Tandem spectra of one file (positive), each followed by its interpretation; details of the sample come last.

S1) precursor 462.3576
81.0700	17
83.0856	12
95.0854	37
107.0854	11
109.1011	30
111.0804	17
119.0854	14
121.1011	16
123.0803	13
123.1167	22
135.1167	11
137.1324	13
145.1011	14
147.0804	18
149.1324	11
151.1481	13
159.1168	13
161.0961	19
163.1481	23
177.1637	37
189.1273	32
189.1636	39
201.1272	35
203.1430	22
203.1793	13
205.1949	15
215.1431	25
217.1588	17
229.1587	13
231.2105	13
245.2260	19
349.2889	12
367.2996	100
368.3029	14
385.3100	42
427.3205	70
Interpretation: Likely formula C28H44O4 ([M+NH4]+, ion C28H48NO4+). Confidence 0.99. Retention 5.4 min.
Peak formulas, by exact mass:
81.0700 = C6H9+
83.0856 = C6H11+
95.0854 = C7H11+
107.0854 = C8H11+
109.1011 = C8H13+
111.0804 = C7H11O+
119.0854 = C9H11+
121.1011 = C9H13+
123.0803 = C8H11O+
123.1167 = C9H15+
135.1167 = C10H15+
137.1324 = C10H17+
145.1011 = C11H13+
147.0804 = C10H11O+
149.1324 = C11H17+
151.1481 = C11H19+
159.1168 = C12H15+
161.0961 = C11H13O+
163.1481 = C12H19+
177.1637 = C13H21+
189.1273 = C13H17O+
189.1636 = C14H21+
201.1272 = C14H17O+
203.1430 = C14H19O+
203.1793 = C15H23+
205.1949 = C15H25+
215.1431 = C15H19O+
217.1588 = C15H21O+
229.1587 = C16H21O+
231.2105 = C17H27+
245.2260 = C18H29+
349.2889 = C26H37+
367.2996 = C26H39O+ loss of C2H9NO3
385.3100 = C26H41O2+ loss of C2H7NO2
427.3205 = C28H43O3+ loss of H2O + NH3

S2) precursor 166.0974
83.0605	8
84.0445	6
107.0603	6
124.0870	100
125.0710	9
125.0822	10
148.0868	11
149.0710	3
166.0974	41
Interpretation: Likely formula C8H11N3O ([M+H]+, ion C8H12N3O+). Confidence 0.89. Retention 5.7 min.
Peak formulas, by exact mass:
83.0605 = C4H7N2+ loss of C4H5NO
84.0445 = C4H6NO+ loss of C4H6N2
107.0603 = C6H7N2+ loss of C2H5NO
124.0870 = C6H10N3+ loss of C2H2O
125.0710 = C6H9N2O+ loss of C2H3N
148.0868 = C8H10N3+ loss of H2O
166.0974 = C8H12N3O+ (precursor)
Chance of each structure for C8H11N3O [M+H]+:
0.09 N-(2,5-dimethylpyrimidin-4-yl)acetamide, CC(=O)Nc1nc(C)ncc1C (in silico)
0.04 CC(=O)Nc1cnc(C)nc1C (in silico)
0.04 CC(=O)Nc1nc(C)cnc1C (in silico)
0.83 something else

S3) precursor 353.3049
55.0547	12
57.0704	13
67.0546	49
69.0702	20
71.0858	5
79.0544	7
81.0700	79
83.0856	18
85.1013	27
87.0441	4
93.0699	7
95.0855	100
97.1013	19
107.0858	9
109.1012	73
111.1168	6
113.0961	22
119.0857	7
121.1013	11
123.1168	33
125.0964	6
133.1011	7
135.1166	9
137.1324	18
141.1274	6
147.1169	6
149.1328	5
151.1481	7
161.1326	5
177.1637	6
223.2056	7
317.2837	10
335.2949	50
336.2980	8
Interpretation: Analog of FA 18:2;O; mass difference +56.0626, +C4H8. Formula C22H40O3, [M+H]+. Reads as C4H8 more (longer chain). The link is tentative. Retention 5.5 min.
Peak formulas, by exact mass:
55.0547 = C4H7+
57.0704 = C4H9+
67.0546 = C5H7+
69.0702 = C5H9+
71.0858 = C5H11+
79.0544 = C6H7+
81.0700 = C6H9+
83.0856 = C6H11+
85.1013 = C6H13+
93.0699 = C7H9+
95.0855 = C7H11+
97.1013 = C7H13+
107.0858 = C8H11+
109.1012 = C8H13+
111.1168 = C8H15+
119.0857 = C9H11+
121.1013 = C9H13+
123.1168 = C9H15+
125.0964 = C8H13O+
133.1011 = C10H13+
135.1166 = C10H15+
137.1324 = C10H17+
141.1274 = C9H17O+
147.1169 = C11H15+
149.1328 = C11H17+
151.1481 = C11H19+
161.1326 = C12H17+
177.1637 = C13H21+
317.2837 = C22H37O+ loss of 2 H2O
335.2949 = C22H39O2+ loss of H2O

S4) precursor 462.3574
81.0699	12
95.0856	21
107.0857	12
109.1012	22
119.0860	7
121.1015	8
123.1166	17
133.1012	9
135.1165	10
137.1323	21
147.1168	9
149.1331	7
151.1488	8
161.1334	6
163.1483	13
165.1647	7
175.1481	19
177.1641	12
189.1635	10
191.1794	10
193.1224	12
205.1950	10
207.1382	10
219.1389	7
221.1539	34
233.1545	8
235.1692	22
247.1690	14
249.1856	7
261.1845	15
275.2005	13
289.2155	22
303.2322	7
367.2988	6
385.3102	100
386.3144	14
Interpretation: The ion is C28H48NO4+. Confidence 0.91. Retention 5.8 min.
Peak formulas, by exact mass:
81.0699 = C6H9+
95.0856 = C7H11+
107.0857 = C8H11+
109.1012 = C8H13+
119.0860 = C9H11+
121.1015 = C9H13+
123.1166 = C9H15+
133.1012 = C10H13+
135.1165 = C10H15+
137.1323 = C10H17+
147.1168 = C11H15+
149.1331 = C11H17+
151.1488 = C11H19+
161.1334 = C12H17+
163.1483 = C12H19+
165.1647 = C12H21+
175.1481 = C13H19+
177.1641 = C13H21+
189.1635 = C14H21+
191.1794 = C14H23+
193.1224 = C12H17O2+
205.1950 = C15H25+
207.1382 = C13H19O2+
219.1389 = C14H19O2+
221.1539 = C14H21O2+
233.1545 = C15H21O2+
235.1692 = C15H23O2+
247.1690 = C16H23O2+
249.1856 = C16H25O2+
261.1845 = C17H25O2+
275.2005 = C18H27O2+
289.2155 = C19H29O2+
303.2322 = C20H31O2+
367.2988 = C26H39O+ loss of C2H9NO3
385.3102 = C26H41O2+ loss of C2H7NO2
Chance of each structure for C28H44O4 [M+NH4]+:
0.04 CC(=O)OC1CCC2(C)C(CCC3(C)C2CCC2C4CCCC4(C(=O)O)CCC23C)C1C
0.04 COC(=O)C12CCCC1C1CCC3C4(C)CCC(OC(C)=O)C(C)C4CCC3(C)C1CC2
0.03 CC(=O)OC1CCC2(C)C(CCC3(C)C4CCC5(C(=O)O)CCCC5C4CCC32)C1(C)C
0.89 something else

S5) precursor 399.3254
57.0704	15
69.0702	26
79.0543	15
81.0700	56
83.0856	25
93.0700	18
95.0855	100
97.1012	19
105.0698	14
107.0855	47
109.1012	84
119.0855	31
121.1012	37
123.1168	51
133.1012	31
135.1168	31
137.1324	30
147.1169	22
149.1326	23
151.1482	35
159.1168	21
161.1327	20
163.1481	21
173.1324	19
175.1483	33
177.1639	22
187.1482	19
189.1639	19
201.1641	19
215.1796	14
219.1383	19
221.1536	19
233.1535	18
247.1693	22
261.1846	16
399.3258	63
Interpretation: The ion is C27H43O2+. May be an in-source fragment. Confidence 1.00. Retention 6.0 min.
Peak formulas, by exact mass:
57.0704 = C4H9+
69.0702 = C5H9+
79.0543 = C6H7+
81.0700 = C6H9+
83.0856 = C6H11+
93.0700 = C7H9+
95.0855 = C7H11+
97.1012 = C7H13+
105.0698 = C8H9+
107.0855 = C8H11+
109.1012 = C8H13+
119.0855 = C9H11+
121.1012 = C9H13+
123.1168 = C9H15+
133.1012 = C10H13+
135.1168 = C10H15+
137.1324 = C10H17+
147.1169 = C11H15+
149.1326 = C11H17+
151.1482 = C11H19+
159.1168 = C12H15+
161.1327 = C12H17+
163.1481 = C12H19+
173.1324 = C13H17+
175.1483 = C13H19+
177.1639 = C13H21+
187.1482 = C14H19+
189.1639 = C14H21+
201.1641 = C15H21+
215.1796 = C16H23+
219.1383 = C14H19O2+
221.1536 = C14H21O2+
233.1535 = C15H21O2+
247.1693 = C16H23O2+
261.1846 = C17H25O2+
399.3258 = C27H43O2+ (precursor)

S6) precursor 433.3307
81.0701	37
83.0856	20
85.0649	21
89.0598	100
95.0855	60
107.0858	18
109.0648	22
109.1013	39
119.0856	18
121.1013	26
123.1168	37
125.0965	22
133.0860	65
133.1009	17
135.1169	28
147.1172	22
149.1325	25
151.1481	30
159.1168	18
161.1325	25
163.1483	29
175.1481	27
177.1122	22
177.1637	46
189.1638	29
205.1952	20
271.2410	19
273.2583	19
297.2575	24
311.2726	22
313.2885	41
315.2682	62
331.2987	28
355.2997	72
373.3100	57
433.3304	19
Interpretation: The ion is C27H45O4+. Confidence 0.97. Retention 5.7 min.
Peak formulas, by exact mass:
81.0701 = C6H9+
83.0856 = C6H11+
85.0649 = C5H9O+
95.0855 = C7H11+
107.0858 = C8H11+
109.0648 = C7H9O+
109.1013 = C8H13+
119.0856 = C9H11+
121.1013 = C9H13+
123.1168 = C9H15+
125.0965 = C8H13O+
133.1009 = C10H13+
135.1169 = C10H15+
147.1172 = C11H15+
149.1325 = C11H17+
151.1481 = C11H19+
159.1168 = C12H15+
161.1325 = C12H17+
163.1483 = C12H19+
175.1481 = C13H19+
177.1637 = C13H21+
189.1638 = C14H21+
205.1952 = C15H25+
271.2410 = C20H31+
273.2583 = C20H33+
297.2575 = C22H33+
311.2726 = C23H35+
313.2885 = C23H37+
315.2682 = C22H35O+
331.2987 = C23H39O+
355.2997 = C25H39O+ loss of C2H6O3
373.3100 = C25H41O2+ loss of C2H4O2
433.3304 = C27H45O4+ (precursor)

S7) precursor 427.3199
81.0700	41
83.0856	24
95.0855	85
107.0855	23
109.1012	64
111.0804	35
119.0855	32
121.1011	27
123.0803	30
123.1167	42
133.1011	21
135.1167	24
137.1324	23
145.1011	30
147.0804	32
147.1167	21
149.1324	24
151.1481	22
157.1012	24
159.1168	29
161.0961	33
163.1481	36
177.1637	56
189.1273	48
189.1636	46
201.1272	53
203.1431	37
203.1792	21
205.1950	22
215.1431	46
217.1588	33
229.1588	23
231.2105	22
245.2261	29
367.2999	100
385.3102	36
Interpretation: The ion is C28H43O3+. Confidence 0.99. Retention 5.3 min.
Peak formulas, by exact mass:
81.0700 = C6H9+
83.0856 = C6H11+
95.0855 = C7H11+
107.0855 = C8H11+
109.1012 = C8H13+
111.0804 = C7H11O+
119.0855 = C9H11+
121.1011 = C9H13+
123.0803 = C8H11O+
123.1167 = C9H15+
133.1011 = C10H13+
135.1167 = C10H15+
137.1324 = C10H17+
145.1011 = C11H13+
147.0804 = C10H11O+
147.1167 = C11H15+
149.1324 = C11H17+
151.1481 = C11H19+
157.1012 = C12H13+
159.1168 = C12H15+
161.0961 = C11H13O+
163.1481 = C12H19+
177.1637 = C13H21+
189.1273 = C13H17O+
189.1636 = C14H21+
201.1272 = C14H17O+
203.1431 = C14H19O+
203.1792 = C15H23+
205.1950 = C15H25+
215.1431 = C15H19O+
217.1588 = C15H21O+
229.1588 = C16H21O+
231.2105 = C17H27+
245.2261 = C18H29+
367.2999 = C26H39O+ loss of C2H4O2
385.3102 = C26H41O2+ loss of C2H2O

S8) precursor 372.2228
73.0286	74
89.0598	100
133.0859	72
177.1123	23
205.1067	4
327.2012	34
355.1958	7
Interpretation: Likely formula C15H30O9 ([M+NH4]+, ion C15H34NO9+). Likely class: Carboxylic acids and derivatives. Confidence 0.99. Retention 6.0 min.
Peak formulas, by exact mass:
73.0286 = C3H5O2+
89.0598 = C4H9O2+
133.0859 = C6H13O3+
177.1123 = C8H17O4+
327.2012 = C14H31O8+ loss of CH3NO
355.1958 = C15H31O9+ loss of NH3
Chance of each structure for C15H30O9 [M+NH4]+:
0.22 O=COCCOCCOCCOCCOCCOCCOCCO (in silico)
0.05 O=C(O)CCOCCOCCOCCOCCOCCOCCO
0.73 something else

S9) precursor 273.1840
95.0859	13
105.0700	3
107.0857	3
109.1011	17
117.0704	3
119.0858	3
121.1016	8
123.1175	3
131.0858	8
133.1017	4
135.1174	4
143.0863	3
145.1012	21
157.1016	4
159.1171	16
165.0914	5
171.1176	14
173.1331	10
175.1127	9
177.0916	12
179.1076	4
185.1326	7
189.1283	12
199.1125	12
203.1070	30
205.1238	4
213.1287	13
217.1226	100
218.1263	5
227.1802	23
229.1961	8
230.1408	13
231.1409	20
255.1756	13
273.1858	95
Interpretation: The ion is C18H25O2+. Confidence 0.99. Retention 5.8 min.
Peak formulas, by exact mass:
95.0859 = C7H11+
109.1011 = C8H13+
121.1016 = C9H13+
131.0858 = C10H11+
135.1174 = C10H15+
145.1012 = C11H13+
157.1016 = C12H13+
159.1171 = C12H15+
165.0914 = C10H13O2+
171.1176 = C13H15+
173.1331 = C13H17+
175.1127 = C12H15O+ loss of C6H10O
177.0916 = C11H13O2+ loss of C7H12
179.1076 = C11H15O2+ loss of C7H10
185.1326 = C14H17+ loss of C4H8O2
189.1283 = C13H17O+ loss of C5H8O
199.1125 = C14H15O+ loss of C4H10O
203.1070 = C13H15O2+ loss of C5H10
217.1226 = C14H17O2+ loss of C4H8
227.1802 = C17H23+ loss of CH2O2
229.1961 = C17H25+ loss of CO2
255.1756 = C18H23O+ loss of H2O
273.1858 = C18H25O2+ (precursor)

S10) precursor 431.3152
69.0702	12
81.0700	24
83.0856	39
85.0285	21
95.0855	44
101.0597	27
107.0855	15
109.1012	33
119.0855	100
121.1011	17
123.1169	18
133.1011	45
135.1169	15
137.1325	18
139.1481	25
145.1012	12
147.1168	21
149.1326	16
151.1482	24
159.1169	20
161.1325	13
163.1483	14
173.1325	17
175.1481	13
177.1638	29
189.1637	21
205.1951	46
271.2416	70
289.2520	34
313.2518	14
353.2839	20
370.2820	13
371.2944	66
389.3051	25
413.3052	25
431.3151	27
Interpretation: The ion is C27H43O4+. Likely class: Prenol lipids. Confidence 1.00. Retention 5.5 min.
Peak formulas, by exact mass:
69.0702 = C5H9+
81.0700 = C6H9+
83.0856 = C6H11+
85.0285 = C4H5O2+
95.0855 = C7H11+
101.0597 = C5H9O2+
107.0855 = C8H11+
109.1012 = C8H13+
119.0855 = C9H11+
121.1011 = C9H13+
123.1169 = C9H15+
133.1011 = C10H13+
135.1169 = C10H15+
137.1325 = C10H17+
139.1481 = C10H19+
145.1012 = C11H13+
147.1168 = C11H15+
149.1326 = C11H17+
151.1482 = C11H19+
159.1169 = C12H15+
161.1325 = C12H17+
163.1483 = C12H19+
173.1325 = C13H17+
175.1481 = C13H19+
177.1638 = C13H21+
189.1637 = C14H21+
205.1951 = C15H25+
271.2416 = C20H31+
289.2520 = C20H33O+
313.2518 = C22H33O+
353.2839 = C25H37O+ loss of C2H6O3
371.2944 = C25H39O2+ loss of C2H4O2
389.3051 = C25H41O3+ loss of C2H2O
413.3052 = C27H41O3+ loss of H2O
431.3151 = C27H43O4+ (precursor)

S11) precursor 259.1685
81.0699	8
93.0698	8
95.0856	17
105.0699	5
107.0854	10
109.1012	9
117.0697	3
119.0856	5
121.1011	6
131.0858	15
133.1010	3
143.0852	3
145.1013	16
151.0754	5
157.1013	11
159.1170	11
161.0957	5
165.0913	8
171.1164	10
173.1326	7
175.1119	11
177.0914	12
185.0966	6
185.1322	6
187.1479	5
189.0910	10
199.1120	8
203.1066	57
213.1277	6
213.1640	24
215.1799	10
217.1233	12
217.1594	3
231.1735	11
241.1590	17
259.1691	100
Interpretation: The ion is C17H23O2+. Confidence 1.00. Retention 5.8 min.
Peak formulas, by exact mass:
81.0699 = C6H9+
93.0698 = C7H9+
95.0856 = C7H11+
105.0699 = C8H9+
107.0854 = C8H11+
109.1012 = C8H13+
117.0697 = C9H9+
119.0856 = C9H11+
121.1011 = C9H13+
131.0858 = C10H11+
133.1010 = C10H13+
143.0852 = C11H11+
145.1013 = C11H13+
151.0754 = C9H11O2+
157.1013 = C12H13+
159.1170 = C12H15+
161.0957 = C11H13O+ loss of C6H10O
165.0913 = C10H13O2+ loss of C7H10
171.1164 = C13H15+ loss of C4H8O2
173.1326 = C13H17+ loss of C4H6O2
175.1119 = C12H15O+ loss of C5H8O
177.0914 = C11H13O2+ loss of C6H10
185.0966 = C13H13O+ loss of C4H10O
185.1322 = C14H17+ loss of C3H6O2
187.1479 = C14H19+ loss of C3H4O2
189.0910 = C12H13O2+ loss of C5H10
199.1120 = C14H15O+ loss of C3H8O
203.1066 = C13H15O2+ loss of C4H8
213.1277 = C15H17O+ loss of C2H6O
213.1640 = C16H21+ loss of CH2O2
215.1799 = C16H23+ loss of CO2
217.1233 = C14H17O2+ loss of C3H6
217.1594 = C15H21O+ loss of C2H2O
231.1735 = C16H23O+ loss of CO
241.1590 = C17H21O+ loss of H2O
259.1691 = C17H23O2+ (precursor)

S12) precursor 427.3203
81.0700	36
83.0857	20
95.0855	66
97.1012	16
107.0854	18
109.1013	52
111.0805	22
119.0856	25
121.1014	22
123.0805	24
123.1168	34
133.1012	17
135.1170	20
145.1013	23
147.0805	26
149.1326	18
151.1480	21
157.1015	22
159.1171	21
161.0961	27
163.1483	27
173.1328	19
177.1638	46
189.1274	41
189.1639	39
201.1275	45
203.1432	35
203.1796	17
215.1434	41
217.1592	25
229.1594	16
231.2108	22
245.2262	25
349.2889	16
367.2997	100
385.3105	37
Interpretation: The ion is C28H43O3+. Confidence 0.99. Retention 5.7 min.
Peak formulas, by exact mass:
81.0700 = C6H9+
83.0857 = C6H11+
95.0855 = C7H11+
97.1012 = C7H13+
107.0854 = C8H11+
109.1013 = C8H13+
111.0805 = C7H11O+
119.0856 = C9H11+
121.1014 = C9H13+
123.0805 = C8H11O+
123.1168 = C9H15+
133.1012 = C10H13+
135.1170 = C10H15+
145.1013 = C11H13+
147.0805 = C10H11O+
149.1326 = C11H17+
151.1480 = C11H19+
157.1015 = C12H13+
159.1171 = C12H15+
161.0961 = C11H13O+
163.1483 = C12H19+
173.1328 = C13H17+
177.1638 = C13H21+
189.1274 = C13H17O+
189.1639 = C14H21+
201.1275 = C14H17O+
203.1432 = C14H19O+
203.1796 = C15H23+
215.1434 = C15H19O+
217.1592 = C15H21O+
229.1594 = C16H21O+
231.2108 = C17H27+
245.2262 = C18H29+
349.2889 = C26H37+ loss of C2H6O3
367.2997 = C26H39O+ loss of C2H4O2
385.3105 = C26H41O2+ loss of C2H2O

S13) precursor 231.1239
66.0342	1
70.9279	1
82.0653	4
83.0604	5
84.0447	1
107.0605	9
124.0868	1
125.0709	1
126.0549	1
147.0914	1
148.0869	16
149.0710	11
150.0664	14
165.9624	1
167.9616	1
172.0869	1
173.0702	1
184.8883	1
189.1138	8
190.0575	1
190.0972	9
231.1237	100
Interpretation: The ion is C12H15N4O+. Confidence 1.00. Retention 6.0 min.
Peak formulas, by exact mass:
66.0342 = C4H4N+
82.0653 = C5H8N+
83.0604 = C4H7N2+
84.0447 = C4H6NO+
107.0605 = C6H7N2+
124.0868 = C6H10N3+
125.0709 = C6H9N2O+
147.0914 = C9H11N2+ loss of C3H4N2O
148.0869 = C8H10N3+ loss of C4H5NO
149.0710 = C8H9N2O+ loss of C4H6N2
150.0664 = C7H8N3O+ loss of C5H7N
172.0869 = C10H10N3+ loss of C2H5NO
173.0702 = C10H9N2O+ loss of C2H6N2
189.1138 = C10H13N4+ loss of C2H2O
190.0972 = C10H12N3O+ loss of C2H3N
231.1237 = C12H15N4O+ (precursor)

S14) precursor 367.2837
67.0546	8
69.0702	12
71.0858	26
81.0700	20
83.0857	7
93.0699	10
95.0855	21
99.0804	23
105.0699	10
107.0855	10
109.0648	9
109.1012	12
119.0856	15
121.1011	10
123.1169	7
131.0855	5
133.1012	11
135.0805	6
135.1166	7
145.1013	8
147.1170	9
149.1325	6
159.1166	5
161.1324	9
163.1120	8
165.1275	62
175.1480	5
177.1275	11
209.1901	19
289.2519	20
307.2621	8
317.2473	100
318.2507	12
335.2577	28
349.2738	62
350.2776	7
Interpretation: The ion is C22H39O4+. Confidence 0.99. Retention 5.3 min.
Peak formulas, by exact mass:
67.0546 = C5H7+
69.0702 = C5H9+
71.0858 = C5H11+
81.0700 = C6H9+
83.0857 = C6H11+
93.0699 = C7H9+
95.0855 = C7H11+
99.0804 = C6H11O+
105.0699 = C8H9+
107.0855 = C8H11+
109.0648 = C7H9O+
109.1012 = C8H13+
119.0856 = C9H11+
121.1011 = C9H13+
123.1169 = C9H15+
131.0855 = C10H11+
133.1012 = C10H13+
135.0805 = C9H11O+
135.1166 = C10H15+
145.1013 = C11H13+
147.1170 = C11H15+
149.1325 = C11H17+
159.1166 = C12H15+
161.1324 = C12H17+
163.1120 = C11H15O+
165.1275 = C11H17O+
175.1480 = C13H19+
177.1275 = C12H17O+
209.1901 = C14H25O+
289.2519 = C20H33O+ loss of C2H6O3
307.2621 = C20H35O2+ loss of C2H4O2
317.2473 = C21H33O2+ loss of CH6O2
335.2577 = C21H35O3+ loss of CH4O
349.2738 = C22H37O3+ loss of H2O

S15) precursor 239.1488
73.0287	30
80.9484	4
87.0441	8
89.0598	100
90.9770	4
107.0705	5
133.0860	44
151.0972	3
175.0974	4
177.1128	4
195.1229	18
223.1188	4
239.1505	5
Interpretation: The ion is C10H23O6+. Likely class: Organooxygen compounds. Confidence 1.00. Retention 5.8 min.
Peak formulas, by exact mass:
73.0287 = C3H5O2+
87.0441 = C4H7O2+
89.0598 = C4H9O2+
107.0705 = C4H11O3+
133.0860 = C6H13O3+
195.1229 = C8H19O5+ loss of C2H4O
239.1505 = C10H23O6+ (precursor)

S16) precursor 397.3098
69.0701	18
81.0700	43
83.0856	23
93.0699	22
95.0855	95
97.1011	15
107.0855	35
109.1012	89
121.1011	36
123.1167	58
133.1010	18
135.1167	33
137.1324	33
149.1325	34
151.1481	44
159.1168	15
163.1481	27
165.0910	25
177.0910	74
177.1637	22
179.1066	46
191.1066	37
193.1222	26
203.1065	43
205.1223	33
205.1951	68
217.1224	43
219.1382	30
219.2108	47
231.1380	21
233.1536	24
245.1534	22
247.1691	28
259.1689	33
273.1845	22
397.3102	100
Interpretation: The ion is C27H41O2+. Likely class: Prenol lipids. Confidence 1.00. Retention 5.8 min.
Peak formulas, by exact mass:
69.0701 = C5H9+
81.0700 = C6H9+
83.0856 = C6H11+
93.0699 = C7H9+
95.0855 = C7H11+
97.1011 = C7H13+
107.0855 = C8H11+
109.1012 = C8H13+
121.1011 = C9H13+
123.1167 = C9H15+
133.1010 = C10H13+
135.1167 = C10H15+
137.1324 = C10H17+
149.1325 = C11H17+
151.1481 = C11H19+
159.1168 = C12H15+
163.1481 = C12H19+
165.0910 = C10H13O2+
177.0910 = C11H13O2+
177.1637 = C13H21+
179.1066 = C11H15O2+
191.1066 = C12H15O2+
193.1222 = C12H17O2+
203.1065 = C13H15O2+
205.1223 = C13H17O2+
205.1951 = C15H25+
217.1224 = C14H17O2+
219.1382 = C14H19O2+
219.2108 = C16H27+
231.1380 = C15H19O2+
233.1536 = C15H21O2+
245.1534 = C16H21O2+
247.1691 = C16H23O2+
259.1689 = C17H23O2+
273.1845 = C18H25O2+
397.3102 = C27H41O2+ (precursor)

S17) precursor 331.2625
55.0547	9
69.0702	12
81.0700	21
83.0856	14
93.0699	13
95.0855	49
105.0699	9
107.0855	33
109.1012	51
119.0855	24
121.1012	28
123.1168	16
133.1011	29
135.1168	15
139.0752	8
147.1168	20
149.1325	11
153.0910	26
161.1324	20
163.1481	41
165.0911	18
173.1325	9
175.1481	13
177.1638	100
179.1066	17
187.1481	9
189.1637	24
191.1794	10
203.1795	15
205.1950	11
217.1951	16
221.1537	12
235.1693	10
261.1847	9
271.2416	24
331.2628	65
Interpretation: The ion is C22H35O2+. Confidence 1.00. Retention 5.2 min.
Peak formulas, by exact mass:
55.0547 = C4H7+
69.0702 = C5H9+
81.0700 = C6H9+
83.0856 = C6H11+
93.0699 = C7H9+
95.0855 = C7H11+
105.0699 = C8H9+
107.0855 = C8H11+
109.1012 = C8H13+
119.0855 = C9H11+
121.1012 = C9H13+
123.1168 = C9H15+
133.1011 = C10H13+
135.1168 = C10H15+
139.0752 = C8H11O2+
147.1168 = C11H15+
149.1325 = C11H17+
153.0910 = C9H13O2+
161.1324 = C12H17+
163.1481 = C12H19+
165.0911 = C10H13O2+
173.1325 = C13H17+
175.1481 = C13H19+
177.1638 = C13H21+
179.1066 = C11H15O2+
187.1481 = C14H19+
189.1637 = C14H21+
191.1794 = C14H23+
203.1795 = C15H23+
205.1950 = C15H25+
217.1951 = C16H25+
221.1537 = C14H21O2+
235.1693 = C15H23O2+ loss of C7H12
261.1847 = C17H25O2+ loss of C5H10
271.2416 = C20H31+ loss of C2H4O2
331.2628 = C22H35O2+ (precursor)

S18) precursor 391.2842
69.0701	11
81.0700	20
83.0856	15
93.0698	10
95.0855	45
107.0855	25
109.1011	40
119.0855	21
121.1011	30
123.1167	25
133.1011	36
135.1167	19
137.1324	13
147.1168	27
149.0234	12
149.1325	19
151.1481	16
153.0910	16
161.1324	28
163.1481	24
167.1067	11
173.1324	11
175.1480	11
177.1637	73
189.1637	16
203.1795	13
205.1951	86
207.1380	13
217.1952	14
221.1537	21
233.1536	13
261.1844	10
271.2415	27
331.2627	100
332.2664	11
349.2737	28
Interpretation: The ion is C24H39O4+. Confidence 1.00. Retention 5.3 min.
Peak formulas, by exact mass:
69.0701 = C5H9+
81.0700 = C6H9+
83.0856 = C6H11+
93.0698 = C7H9+
95.0855 = C7H11+
107.0855 = C8H11+
109.1011 = C8H13+
119.0855 = C9H11+
121.1011 = C9H13+
123.1167 = C9H15+
133.1011 = C10H13+
135.1167 = C10H15+
137.1324 = C10H17+
147.1168 = C11H15+
149.0234 = C8H5O3+
149.1325 = C11H17+
151.1481 = C11H19+
153.0910 = C9H13O2+
161.1324 = C12H17+
163.1481 = C12H19+
167.1067 = C10H15O2+
173.1324 = C13H17+
175.1480 = C13H19+
177.1637 = C13H21+
189.1637 = C14H21+
203.1795 = C15H23+
205.1951 = C15H25+
207.1380 = C13H19O2+
217.1952 = C16H25+
221.1537 = C14H21O2+
233.1536 = C15H21O2+
261.1844 = C17H25O2+
271.2415 = C20H31+
331.2627 = C22H35O2+ loss of C2H4O2
349.2737 = C22H37O3+ loss of C2H2O

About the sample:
Source given for the study: environmental samples
Mass spectrometer: Q Exactive
Preparation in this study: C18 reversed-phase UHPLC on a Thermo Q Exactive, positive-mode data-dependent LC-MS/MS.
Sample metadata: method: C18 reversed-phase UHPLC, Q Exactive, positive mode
Study: EMP 500 Metabolomics
